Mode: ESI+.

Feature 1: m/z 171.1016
83.0860(8) <C6H11+>,
95.0836(5),
97.1001(63) <C7H13+>,
107.0846(15) <C8H11+>,
110.0674(4),
119.0841(7),
125.0962(100) <C8H13O+>,
126.1010(12),
126.9629(2),
135.0840(8),
136.0830(6),
143.1122(7),
153.0896(18) <C9H13O2+>,
155.1018(11),
171.1012(14) <precursor>
Result: Composition C9H15O3+; not identified further. Confidence 0.98. RT = 3.1 min

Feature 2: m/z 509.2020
155.0694(1),
170.1193(1),
171.0672(1),
181.0491(100) <C9H9O4+>,
182.0525(8),
183.0584(2),
185.0862(1),
185.9461(1),
199.0601(12) <C9H11O5+>,
200.0641(1),
201.0663(2),
205.1581(1),
216.1107(1),
233.0741(3),
234.0795(1),
283.0294(1),
283.0779(2),
296.1060(1),
325.0912(3),
343.1005(24) <C15H19O9+>,
344.0981(3),
378.1687(1)
Result: Ion C25H33O11+, likely [M+H]+ of C25H32O11; structure open. Confidence 0.97. RT = 3.3 min

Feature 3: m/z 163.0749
105.0340(25) <C7H5O+>,
116.1058(3),
131.0468(7),
135.1164(4),
149.0269(2),
163.0759(100) <precursor>
Result: Composition C10H11O2+; not identified further. May be an in-source fragment. Confidence 0.96. RT = 4.0 min

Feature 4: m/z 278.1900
91.0544(2) <C7H7+>,
92.0579(1),
105.0693(4) <C8H9+>,
107.0847(1),
117.0689(2) <C9H9+>,
131.0873(1),
155.0921(2),
165.0686(1),
169.1174(1),
178.0831(1),
179.0855(3) <C14H11+>,
180.0858(2),
191.0875(7),
192.0921(5),
203.0894(2),
204.0933(3),
205.1004(3) <C16H13+>,
218.1094(5),
233.1328(27) <C18H17+>,
234.1390(3),
267.0885(1),
278.1913(100) <precursor>
Result: Composition C20H24N+; not identified further. Confidence 1.00. RT = 4.1 min

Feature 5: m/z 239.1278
91.0522(2),
105.0326(23) <C7H5O+>,
106.0401(2),
107.0374(2),
117.0906(9) <C6H13O2+>,
123.0421(2),
163.0751(100) <C10H11O2+>,
164.0759(15),
165.0834(2),
221.1171(1),
221.1515(1),
239.1278(5) <precursor>
Result: Ion C13H19O4+, likely [M+H]+ of C13H18O4; structure open. Likely class: Benzene and substituted derivatives. Confidence 1.00. RT = 4.1 min.
Possible structures for C13H18O4 [M+H]+ (probability): 1-(2-hydroxypropoxy)propan-2-yl benzoate, CC(O)COCC(C)OC(=O)c1ccccc1 (0.30); 3-(3-hydroxypropoxy)propyl benzoate, O=C(OCCCOCCCO)c1ccccc1 (0.12); 2-(2-hydroxypropoxy)propyl benzoate, CC(O)COC(C)COC(=O)c1ccccc1 (0.06); 1-(1-hydroxypropan-2-yloxy)propan-2-yl benzoate, CC(CO)OCC(C)OC(=O)c1ccccc1 (0.06); 2-(1-hydroxypropan-2-yloxy)propyl benzoate, CC(CO)OC(C)COC(=O)c1ccccc1 (0.03); none of these (0.43)

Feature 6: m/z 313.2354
105.0706(5) <C8H9+>,
107.0843(5) <C8H11+>,
135.1138(7),
139.1095(6),
147.1119(7),
149.1323(6) <C11H17+>,
165.1257(8),
173.1172(25) <C9H17O3+>,
179.1432(6) <C12H19O+>,
189.1103(8) <C9H17O4+>,
193.1253(5),
195.1388(27) <C12H19O2+>,
196.1407(13),
207.1351(6),
213.1456(9),
231.2110(5) <C17H27+>,
249.2215(8) <C17H29O+>,
259.2098(12),
277.2158(87) <C18H29O2+>,
278.2204(16),
295.2267(100) <C18H31O3+>,
296.2297(35)
Result: Composition C18H33O4+; not identified further. Confidence 1.00. RT = 4.1 min

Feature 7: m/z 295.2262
95.0841(5) <C7H11+>,
99.0804(8) <C6H11O+>,
109.1001(5) <C8H13+>,
111.0804(4),
113.0959(5) <C7H13O+>,
121.1015(4),
137.0980(4),
149.1300(5),
151.1105(5) <C10H15O+>,
161.1337(8),
163.1091(9),
165.1251(5),
167.1420(5) <C11H19O+>,
179.1441(8) <C12H19O+>,
185.1317(5),
189.1112(25),
241.1955(6) <C18H25+>,
249.2187(3),
259.2066(9) <C18H27O+>,
277.2163(100) <C18H29O2+>,
278.2206(16),
295.2271(83) <precursor>
Result: Composition C18H31O3+; not identified further. Confidence 1.00. Possibly an in-source product of scan 6. RT = 4.2 min

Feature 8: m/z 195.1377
81.0701(8) <C6H9+>,
85.0650(3) <C5H9O+>,
91.0539(4) <C7H7+>,
93.0682(12),
95.0868(3),
101.0603(2) <C5H9O2+>,
107.0851(14) <C8H11+>,
108.0855(2),
111.0827(2),
117.0716(3),
121.0995(3),
123.1153(2) <C9H15+>,
125.0944(2),
133.1010(8) <C10H13+>,
135.1170(7) <C10H15+>,
149.1314(19) <C11H17+>,
151.1094(3),
153.0902(3) <C9H13O2+>,
159.1148(7),
167.1438(2) <C11H19O+>,
177.1269(11) <C12H17O+>,
195.1371(100) <precursor>
Result: Composition C12H19O2+; not identified further. Confidence 1.00. Possibly an in-source product of scan 6. RT = 4.2 min

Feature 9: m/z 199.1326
83.0858(5) <C6H11+>,
97.1016(26) <C7H13+>,
107.0827(2),
108.0884(7),
125.0954(100) <C8H13O+>,
126.0973(20),
135.0787(13),
153.0906(15) <C9H13O2+>,
154.0973(8),
162.0579(7),
171.1003(13) <C9H15O3+>,
171.1364(51) <C10H19O2+>,
181.0821(5),
181.1256(5),
183.1316(5),
199.1309(5) <precursor>
Result: Composition C11H19O3+; not identified further. Confidence 1.00. RT = 4.3 min

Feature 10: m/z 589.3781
83.0878(9),
97.0992(29),
99.0418(8),
111.1176(17) <C8H15+>,
112.1168(8),
125.1320(13) <C9H17+>,
127.0726(8),
165.0572(16) <C6H13O3S+>,
179.0723(9) <C7H15O3S+>,
193.0854(23) <C11H13O3+>,
200.0873(8),
207.1023(44) <C12H15O3+>,
221.1168(23) <C13H17O3+>,
222.1227(17),
223.1181(14),
235.1379(13),
277.1810(100),
278.1877(28),
295.1943(30) <C14H31O4S+>,
318.2066(11),
319.1840(8),
439.2376(8)
Result: Composition C28H61O8S2+; not identified further. Confidence 0.96. RT = 4.8 min

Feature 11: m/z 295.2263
95.0861(9) <C7H11+>,
107.0828(8),
109.1001(6) <C8H13+>,
123.1172(4),
125.0949(9) <C8H13O+>,
139.1048(4),
149.1318(6) <C11H17+>,
153.1251(4),
159.1134(6),
161.1339(7),
171.0930(4),
173.1238(6),
179.1414(9) <C12H19O+>,
189.1115(39),
195.1354(6),
241.1963(4) <C18H25+>,
249.2287(6),
259.2081(7),
277.2170(100) <C18H29O2+>,
278.2197(22),
279.2294(9),
295.2263(75) <precursor>
Result: Composition C18H31O3+; not identified further. Confidence 1.00. RT = 5.3 min

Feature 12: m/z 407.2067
111.1183(2),
149.0576(2),
149.1293(1),
159.1146(2),
239.1647(4),
240.1239(1),
249.1476(1),
293.0822(1),
303.1683(1),
304.2726(1),
306.1510(1),
324.2463(2),
327.2499(100) <C17H36NaO4+>,
328.2541(15),
329.2494(2),
365.2374(2),
385.1801(1),
391.2436(1),
405.2480(2),
407.2101(18) <precursor>
Result: Ion C17H36NaO7S+, likely [M+Na]+ of C17H36O7S; structure open. Likely class: Organic sulfuric acids and derivatives. Confidence 0.93. RT = 5.6 min.
Possible structures for C17H36O7S [M+Na]+ (probability): 2-[2-(2-undecoxyethoxy)ethoxy]ethyl hydrogen sulfate, CCCCCCCCCCCOCCOCCOCCOS(=O)(=O)O (0.46); none of these (0.54)

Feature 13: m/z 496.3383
86.0964(2),
104.1064(16) <C5H14NO+>,
105.1053(2),
109.0960(2),
124.9966(3),
135.0792(2),
149.1319(1),
151.0353(2),
170.1092(2),
184.0728(100) <C5H15NO4P+>,
186.0744(2),
258.1064(3),
258.2327(2),
283.1823(1),
313.2718(5) <C19H37O3+>,
323.1932(2),
387.0007(1),
413.2300(1),
419.2645(2),
478.3214(6),
479.3371(2),
496.3377(97) <precursor>
Result: lysophosphatidylcholine; LPC 16:0; C24H50NO7P; [M+H]+. RT = 5.8 min

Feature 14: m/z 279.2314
81.0692(6) <C6H9+>,
93.0689(2) <C7H9+>,
95.0854(16) <C7H11+>,
109.1011(4) <C8H13+>,
121.1000(2) <C9H13+>,
123.1162(7) <C9H15+>,
124.1194(2),
137.1324(6) <C10H17+>,
149.1324(3) <C11H17+>,
151.1468(2) <C11H19+>,
161.1333(2) <C12H17+>,
163.1082(2),
167.1078(2),
173.1306(4),
181.1236(2),
195.1373(3) <C12H19O2+>,
209.1532(6) <C13H21O2+>,
223.1702(4) <C14H23O2+>,
243.2142(2),
261.2228(5) <C18H29O+>,
277.2134(2),
279.2315(100) <precursor>
Result: Composition C18H31O2+; not identified further. Likely class: Fatty Acyls. Confidence 1.00. RT = 5.9 min

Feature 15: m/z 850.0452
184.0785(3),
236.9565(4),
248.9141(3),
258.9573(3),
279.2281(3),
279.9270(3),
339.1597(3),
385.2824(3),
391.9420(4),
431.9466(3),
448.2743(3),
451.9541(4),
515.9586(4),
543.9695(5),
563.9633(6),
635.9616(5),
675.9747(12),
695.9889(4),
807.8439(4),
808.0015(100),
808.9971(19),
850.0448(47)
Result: No annotation. RT = 5.9 min

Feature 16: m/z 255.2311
83.0881(12),
85.1004(9) <C6H13+>,
95.0835(9),
97.0642(7) <C6H9O+>,
97.0984(11),
109.0973(9),
125.0949(13) <C8H13O+>,
129.0871(8),
135.1114(7),
139.1080(11),
149.1328(8),
153.1263(7) <C10H17O+>,
163.1448(23),
167.1436(12) <C11H19O+>,
181.1590(13) <C12H21O+>,
182.1664(8),
185.1577(9),
195.1718(9),
199.1628(8),
219.2073(55),
237.2196(100) <C16H29O+>,
238.2276(21)
Result: Composition C16H31O2+; not identified further. Confidence 1.00. RT = 6.1 min

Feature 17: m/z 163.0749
91.0536(1),
105.0329(30) <C7H5O+>,
106.0357(3),
163.0746(100) <precursor>
Result: Composition C10H11O2+; not identified further. May be an in-source fragment. Confidence 1.00. RT = 6.1 min

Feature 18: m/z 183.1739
83.0872(8),
85.0659(14) <C5H9O+>,
85.1030(10),
86.1033(7),
95.0842(100) <C7H11+>,
96.0862(7),
97.9692(10),
97.9849(6),
109.0997(58) <C8H13+>,
141.0863(7),
165.1639(29) <C12H21+>,
183.1704(43)
Result: Composition C12H23O+; not identified further. Confidence 1.00. RT = 6.3 min

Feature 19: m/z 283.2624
85.0997(17),
95.0846(24) <C7H11+>,
109.1028(13),
111.0796(12) <C7H11O+>,
111.1131(11),
139.1102(12) <C9H15O+>,
143.1102(11),
147.1223(14),
153.1258(10) <C10H17O+>,
163.1525(16),
185.1530(15) <C11H21O2+>,
199.1685(11) <C12H23O2+>,
209.1885(12) <C14H25O+>,
213.1859(18) <C13H25O2+>,
219.2097(16) <C16H27+>,
220.2106(11),
221.2360(11),
247.2383(44),
248.2437(13),
263.2370(13),
265.2511(100) <C18H33O+>,
283.2631(49) <precursor>
Result: Composition C18H35O2+; not identified further. Confidence 1.00. RT = 6.4 min

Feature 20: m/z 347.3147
85.0985(4),
89.0610(22),
95.0869(7),
111.1192(5),
133.0870(26),
134.0794(4),
151.0967(100) <C6H15O4+>,
173.0958(5),
177.1640(6) <C13H21+>,
197.2298(5),
205.1248(4),
227.1481(5),
269.2509(6),
282.2835(4),
285.2698(8),
287.2552(5),
293.2044(6),
299.2606(5),
327.1637(4),
331.2496(5),
345.2467(7),
347.3127(32) <precursor>
Result: Ion C20H43O4+, likely [M+H]+ of C20H42O4; structure open. Confidence 0.94. RT = 6.7 min.
Possible structures for C20H42O4 [M+H]+ (probability): 2-[2-(2-tetradecoxyethoxy)ethoxy]ethanol, CCCCCCCCCCCCCCOCCOCCOCCO (0.44); 2-[2-(2-tetradecan-2-yloxyethoxy)ethoxy]ethanol, CCCCCCCCCCCCC(C)OCCOCCOCCO (0.03); 1-[2-[2-(2-hexoxyethoxy)ethoxy]ethoxy]octane, CCCCCCCCOCCOCCOCCOCCCCCC (0.03); none of these (0.50)

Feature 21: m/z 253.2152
95.0865(10) <C7H11+>,
97.0988(10),
109.0982(7),
111.1169(8) <C8H15+>,
123.0822(7),
135.1174(5) <C10H15+>,
137.1321(5) <C10H17+>,
151.1117(5) <C10H15O+>,
151.1478(5) <C11H19+>,
157.1235(9),
161.1296(10),
171.1343(5),
175.1512(10),
179.1464(6),
183.1391(12) <C11H19O2+>,
193.1926(8),
197.1530(6) <C12H21O2+>,
217.1963(54) <C16H25+>,
218.1954(15),
235.2061(100) <C16H27O+>,
236.2097(10),
253.2160(33) <precursor>
Result: Composition C16H29O2+; not identified further. Confidence 0.99. RT = 6.8 min

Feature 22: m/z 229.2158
83.0887(1),
85.1007(2) <C6H13+>,
89.0600(2),
95.0849(1) <C7H11+>,
99.1187(1),
101.0597(1) <C5H9O2+>,
103.0754(6) <C5H11O2+>,
104.0778(1),
107.0860(1) <C8H11+>,
111.1138(1),
117.0904(2) <C6H13O2+>,
121.1040(1),
123.1170(1) <C9H15+>,
131.1037(1),
139.1134(1),
163.1490(1) <C12H19+>,
173.1510(1),
185.1882(1) <C12H25O+>,
191.1817(1),
209.1857(1),
211.2110(1),
229.2153(100) <precursor>
Result: Composition C14H29O2+; not identified further. Likely class: Fatty Acyls. Confidence 1.00. RT = 7.0 min

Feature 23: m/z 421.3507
85.0999(4) <C6H13+>,
89.0600(12),
113.1277(4),
133.0858(31),
151.0960(4) <C6H15O4+>,
161.8807(3),
177.1099(6),
195.1192(7),
199.1517(4),
221.1382(5),
227.2339(7),
239.1485(60) <C10H23O6+>,
240.1508(14),
271.2644(15) <C17H35O2+>,
272.2800(3),
315.2877(5) <C19H39O3+>,
339.2867(47) <C21H39O3+>,
340.2928(16),
385.3420(3),
395.1930(3),
419.2527(6),
421.3529(100) <precursor>
Result: Ion C23H49O6+, likely [M+H]+ of C23H48O6; structure open. Likely class: Organooxygen compounds. Confidence 0.95. RT = 7.0 min.
Possible structures for C23H48O6 [M+H]+ (probability): 2-[2-[2-[2-(2-tridecoxyethoxy)ethoxy]ethoxy]ethoxy]ethanol, CCCCCCCCCCCCCOCCOCCOCCOCCOCCO (0.23); CC(C)CCCCCCCCCCOCCOCCOCCOCCOCCO (0.08); none of these (0.69)

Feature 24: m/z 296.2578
85.0997(7),
95.0873(15),
109.1011(7) <C8H13+>,
111.0400(7),
111.0770(14),
121.0978(12),
123.1148(18),
135.1158(17) <C10H15+>,
139.1105(11) <C9H15O+>,
139.1470(9) <C10H19+>,
153.1237(10),
165.1652(8),
167.1391(12),
181.1599(14) <C12H21O+>,
199.1704(17) <C12H23O2+>,
205.1882(13),
219.2110(49) <C16H27+>,
237.2195(100) <C16H29O+>,
238.2226(25),
255.2322(100) <C16H31O2+>,
256.2356(14),
263.2351(14)
Result: Composition C18H34NO2+; not identified further. Another ion of the same compound would help confirm this. Confidence 0.98. RT = 7.2 min

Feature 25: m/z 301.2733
97.1004(3),
99.0799(3),
109.1001(12) <C8H13+>,
121.1025(8),
123.1145(6),
125.0916(4),
149.1317(3),
162.1310(6),
163.1480(4) <C12H19+>,
171.1332(3),
217.1974(4),
219.2104(22) <C16H27+>,
220.2128(9),
237.2210(36) <C16H29O+>,
238.2249(6),
253.2167(7) <C16H29O2+>,
271.2235(25),
272.2335(8),
282.2872(4),
283.2613(100) <C18H35O2+>,
284.2640(12),
285.2524(4)
Result: Ion C18H37O3+, likely [M+H]+ of C18H36O3; structure open. Confidence 0.97. RT = 7.2 min.
Possible structures for C18H36O3 [M+H]+ (probability): ethyl 16-hydroxyhexadecanoate, CCOC(=O)CCCCCCCCCCCCCCCO (0.06); ethyl 3-hydroxyhexadecanoate, CCCCCCCCCCCCCC(O)CC(=O)OCC (0.05); none of these (0.89)

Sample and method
Source: Homo sapiens
Acquired on: maXis
Preparation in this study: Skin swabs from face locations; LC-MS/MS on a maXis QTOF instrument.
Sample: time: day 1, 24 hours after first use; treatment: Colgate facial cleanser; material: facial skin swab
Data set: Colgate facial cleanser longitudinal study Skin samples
